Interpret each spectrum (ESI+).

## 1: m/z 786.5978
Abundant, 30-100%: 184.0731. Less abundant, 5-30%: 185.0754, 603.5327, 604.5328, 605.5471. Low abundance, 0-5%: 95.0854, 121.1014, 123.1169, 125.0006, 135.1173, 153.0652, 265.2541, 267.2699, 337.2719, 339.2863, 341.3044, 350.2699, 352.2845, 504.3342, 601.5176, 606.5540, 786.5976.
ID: Lipid: PC 36:2 (C44H84NO8P, [M+H]+). Retention 2.1 min.
Annotated peaks: m/z 603.5327 C39H71O4+ loss of C5H14NO4P | m/z 605.5471 C39H73O4+ loss of C5H12NO4P | m/z 786.5976 C44H85NO8P+ precursor

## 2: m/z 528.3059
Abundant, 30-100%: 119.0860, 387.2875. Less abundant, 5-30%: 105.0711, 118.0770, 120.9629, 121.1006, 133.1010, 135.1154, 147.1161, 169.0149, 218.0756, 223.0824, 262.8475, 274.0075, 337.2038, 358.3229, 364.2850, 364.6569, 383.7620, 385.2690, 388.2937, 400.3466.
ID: Level 3: LPE 22:5 | C27H46NO7P | [M+H]+. Retention 2.2 min.
Annotated peaks: m/z 119.0860 C9H11+ | m/z 121.1006 C9H13+ | m/z 133.1010 C10H13+ | m/z 135.1154 C10H15+ | m/z 147.1161 C11H15+ | m/z 364.2850 C22H38NO3+ loss of C5H9O4P | m/z 385.2690 C18H42O6P+ loss of C9H5NO | m/z 387.2875 C25H39O3+ loss of C2H8NO4P

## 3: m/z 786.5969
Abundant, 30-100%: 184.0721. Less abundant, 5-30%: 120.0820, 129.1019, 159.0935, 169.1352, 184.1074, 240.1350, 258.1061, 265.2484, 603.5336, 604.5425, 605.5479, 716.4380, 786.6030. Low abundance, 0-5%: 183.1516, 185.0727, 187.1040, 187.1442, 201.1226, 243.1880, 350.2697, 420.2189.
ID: Level 3: PC 36:2 | C44H84NO8P | [M+H]+. Retention 1.7 min.
Annotated peaks: m/z 240.1350 C9H23NO4P+ | m/z 350.2697 C21H36NO3+ | m/z 603.5336 C39H71O4+ loss of C5H14NO4P | m/z 605.5479 C39H73O4+ loss of C5H12NO4P | m/z 786.6030 C44H85NO8P+ precursor

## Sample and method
Acquired on: maXis
Run type: blank
Method: aqueous extract, maXis
Dataset: Human dataset
